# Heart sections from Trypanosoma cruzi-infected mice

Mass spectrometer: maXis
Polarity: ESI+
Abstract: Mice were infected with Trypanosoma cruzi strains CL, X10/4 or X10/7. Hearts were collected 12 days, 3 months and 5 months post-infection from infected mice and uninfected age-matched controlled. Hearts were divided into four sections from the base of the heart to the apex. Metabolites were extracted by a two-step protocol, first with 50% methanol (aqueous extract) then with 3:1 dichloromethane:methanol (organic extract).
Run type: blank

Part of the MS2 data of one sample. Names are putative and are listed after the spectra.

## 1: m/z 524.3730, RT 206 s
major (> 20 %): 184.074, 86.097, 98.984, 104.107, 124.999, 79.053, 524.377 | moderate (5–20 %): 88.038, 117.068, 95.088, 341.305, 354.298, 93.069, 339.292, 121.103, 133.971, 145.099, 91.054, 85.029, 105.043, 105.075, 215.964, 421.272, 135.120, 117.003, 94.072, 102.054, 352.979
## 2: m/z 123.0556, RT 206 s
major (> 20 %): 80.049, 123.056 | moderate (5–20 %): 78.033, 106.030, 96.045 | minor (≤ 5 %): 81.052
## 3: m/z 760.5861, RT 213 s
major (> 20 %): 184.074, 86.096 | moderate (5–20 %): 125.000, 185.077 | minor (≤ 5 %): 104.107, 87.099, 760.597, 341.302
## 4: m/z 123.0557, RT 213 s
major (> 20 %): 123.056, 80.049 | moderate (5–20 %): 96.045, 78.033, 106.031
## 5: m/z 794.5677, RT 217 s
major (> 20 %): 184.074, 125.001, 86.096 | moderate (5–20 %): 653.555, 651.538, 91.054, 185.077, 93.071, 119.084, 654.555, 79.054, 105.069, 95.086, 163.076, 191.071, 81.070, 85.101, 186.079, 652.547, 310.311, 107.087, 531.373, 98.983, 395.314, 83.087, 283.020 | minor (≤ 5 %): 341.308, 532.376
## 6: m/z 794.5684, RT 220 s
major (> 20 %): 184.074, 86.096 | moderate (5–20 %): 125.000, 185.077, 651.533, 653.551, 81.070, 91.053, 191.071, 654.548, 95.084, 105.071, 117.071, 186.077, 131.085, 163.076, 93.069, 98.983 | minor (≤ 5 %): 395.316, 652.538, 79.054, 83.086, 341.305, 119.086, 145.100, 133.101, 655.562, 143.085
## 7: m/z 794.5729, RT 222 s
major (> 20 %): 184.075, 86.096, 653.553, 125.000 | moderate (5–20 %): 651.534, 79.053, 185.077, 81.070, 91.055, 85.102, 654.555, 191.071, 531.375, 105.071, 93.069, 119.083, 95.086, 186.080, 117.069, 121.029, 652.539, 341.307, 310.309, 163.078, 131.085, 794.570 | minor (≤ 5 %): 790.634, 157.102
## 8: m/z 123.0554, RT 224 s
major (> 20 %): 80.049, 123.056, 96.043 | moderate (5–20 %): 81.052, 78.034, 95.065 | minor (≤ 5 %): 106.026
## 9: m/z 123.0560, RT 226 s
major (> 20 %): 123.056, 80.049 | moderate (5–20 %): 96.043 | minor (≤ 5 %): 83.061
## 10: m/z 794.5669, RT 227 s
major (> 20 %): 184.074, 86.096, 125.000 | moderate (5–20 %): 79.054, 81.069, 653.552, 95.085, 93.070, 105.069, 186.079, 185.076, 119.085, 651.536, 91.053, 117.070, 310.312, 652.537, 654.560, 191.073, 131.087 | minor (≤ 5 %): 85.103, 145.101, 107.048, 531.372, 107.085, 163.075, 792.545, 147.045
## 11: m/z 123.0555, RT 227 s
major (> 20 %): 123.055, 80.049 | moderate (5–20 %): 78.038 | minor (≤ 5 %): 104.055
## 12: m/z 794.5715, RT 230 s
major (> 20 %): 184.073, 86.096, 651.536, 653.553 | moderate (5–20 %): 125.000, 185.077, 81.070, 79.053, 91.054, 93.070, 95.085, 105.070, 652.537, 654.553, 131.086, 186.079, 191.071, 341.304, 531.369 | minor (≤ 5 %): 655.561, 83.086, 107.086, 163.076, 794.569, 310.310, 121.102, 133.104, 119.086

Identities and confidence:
1 (524.3730): lysophosphatidylcholine; LPC 18:0; C26H54NO7P; [M+H]+. Branching and the place of the chain on the backbone are not determined.
Peak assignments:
  79.053 C6H7+
  85.029 C4H5O2+
  86.097 C5H12N+
  88.038 C3H6NO2+
  91.054 C7H7+
  93.069 C7H9+
  98.984 H4O4P+
  102.054 C4H8NO2+
  104.107 C5H14NO+
  341.305 C21H41O3+
  354.298 C21H40NO3+
  421.272 C21H42O6P+
  524.377 C26H55NO7P+ precursor
2 (123.0556): Best structure, with high confidence: Nicotinamide, NC(=O)c1cccnc1 (C6H6N2O, [M+H]+). Class: Pyridines and derivatives.
Peak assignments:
  78.033 C5H4N+ (CH3NO lost)
  80.049 C5H6N+ (HNCO lost)
  96.045 C5H6NO+ (HCN lost)
  106.030 C6H4NO+ (NH3 lost)
  123.056 C6H7N2O+ precursor
Ranked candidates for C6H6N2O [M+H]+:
  Nicotinamide, NC(=O)c1cccnc1 (0.90)
  other (0.10)
3 (760.5861): [M+H]+ of PC 34:1, C42H82NO8P (rule-based lipid annotation).
Peak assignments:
  86.096 C5H12N+
4 (123.0557): Best structure, with high confidence: Nicotinamide, NC(=O)c1cccnc1 (C6H6N2O, [M+H]+).
Peak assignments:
  78.033 C5H4N+ (CH3NO lost)
  80.049 C5H6N+ (HNCO lost)
  96.045 C5H6NO+ (HCN lost)
  123.056 C6H7N2O+ precursor
Ranked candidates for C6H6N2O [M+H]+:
  Nicotinamide, NC(=O)c1cccnc1 (0.90)
  other (0.10)
5 (794.5677): The ion is C45H81NO8P+. Estimated probability 0.99.
Peak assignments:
  79.054 C6H7+
  81.070 C6H9+
  83.087 C6H11+
  85.101 C6H13+
  86.096 C5H12N+
  91.054 C7H7+
  93.071 C7H9+
  95.086 C7H11+
  98.983 H4O4P+
  105.069 C8H9+
  107.087 C8H11+
  163.076 C10H11O2+
  191.071 C11H11O3+
  310.311 C20H40NO+
  395.314 C24H43O4+
  532.376 C28H55NO6P+
  653.555 C43H73O4+
  654.555 C39H77NO4P+
6 (794.5684): The ion is C45H81NO8P+. Class: Glycerophospholipids. Estimated probability 0.99.
Peak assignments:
  79.054 C6H7+
  81.070 C6H9+
  83.086 C6H11+
  86.096 C5H12N+
  91.053 C7H7+
  93.069 C7H9+
  95.084 C7H11+
  98.983 H4O4P+
  105.071 C8H9+
  117.071 C9H9+
  119.086 C9H11+
  131.085 C10H11+
  163.076 C10H11O2+
  191.071 C11H11O3+
  341.305 C21H41O3+
  395.316 C24H43O4+
  653.551 C43H73O4+
7 (794.5729): The ion is C45H81NO8P+. Class: Glycerophospholipids.
Peak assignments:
  79.053 C6H7+
  81.070 C6H9+
  85.102 C6H13+
  86.096 C5H12N+
  91.055 C7H7+
  93.069 C7H9+
  95.086 C7H11+
  105.071 C8H9+
  117.069 C9H9+
  121.029 C7H5O2+
  131.085 C10H11+
  157.102 C12H13+
  191.071 C11H11O3+
  310.309 C20H40NO+
  341.307 C21H41O3+
  653.553 C43H73O4+
  654.555 C39H77NO4P+
  794.570 C45H81NO8P+ precursor
8 (123.0554): Best structure, with high confidence: Nicotinamide, NC(=O)c1cccnc1 (C6H6N2O, [M+H]+). Class: Pyridines and derivatives. Estimated probability 0.90.
Peak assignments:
  78.034 C5H4N+ (CH3NO lost)
  80.049 C5H6N+ (HNCO lost)
  123.056 C6H7N2O+ precursor
Ranked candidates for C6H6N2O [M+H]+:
  Nicotinamide, NC(=O)c1cccnc1 (0.90)
  other (0.10)
9 (123.0560): Best structure, with high confidence: Nicotinamide, NC(=O)c1cccnc1 (C6H6N2O, [M+H]+). Class: Pyridines and derivatives. Estimated probability 0.90.
Peak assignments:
  80.049 C5H6N+ (HNCO lost)
  96.043 C5H6NO+ (HCN lost)
  123.056 C6H7N2O+ precursor
Ranked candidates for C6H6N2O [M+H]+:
  Nicotinamide, NC(=O)c1cccnc1 (0.90)
  other (0.10)
10 (794.5669): The ion is C45H81NO8P+. Class: Glycerophospholipids.
Peak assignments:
  79.054 C6H7+
  81.069 C6H9+
  85.103 C6H13+
  86.096 C5H12N+
  91.053 C7H7+
  93.070 C7H9+
  95.085 C7H11+
  105.069 C8H9+
  107.048 C7H7O+
  107.085 C8H11+
  117.070 C9H9+
  119.085 C9H11+
  145.101 C11H13+
  310.312 C20H40NO+
  652.537 C39H75NO4P+
  653.552 C43H73O4+
11 (123.0555): C6H7N2O+; most likely C6H6N2O as [M+H]+. No structure assigned.
Peak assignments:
  80.049 C5H6N+ (HNCO lost)
  123.055 C6H7N2O+ precursor
Ranked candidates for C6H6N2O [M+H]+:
  Nicotinamide, NC(=O)c1cccnc1 (0.48)
  Isonicotinamide, NC(=O)c1ccncc1 (0.12)
  other (0.40)
12 (794.5715): The ion is C45H81NO8P+. Estimated probability 0.95.
Peak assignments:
  79.053 C6H7+
  81.070 C6H9+
  83.086 C6H11+
  86.096 C5H12N+
  91.054 C7H7+
  93.070 C7H9+
  95.085 C7H11+
  105.070 C8H9+
  107.086 C8H11+
  131.086 C10H11+
  163.076 C10H11O2+
  191.071 C11H11O3+
  341.304 C21H41O3+
  653.553 C43H73O4+
  654.553 C39H77NO4P+
  794.569 C45H81NO8P+ precursor
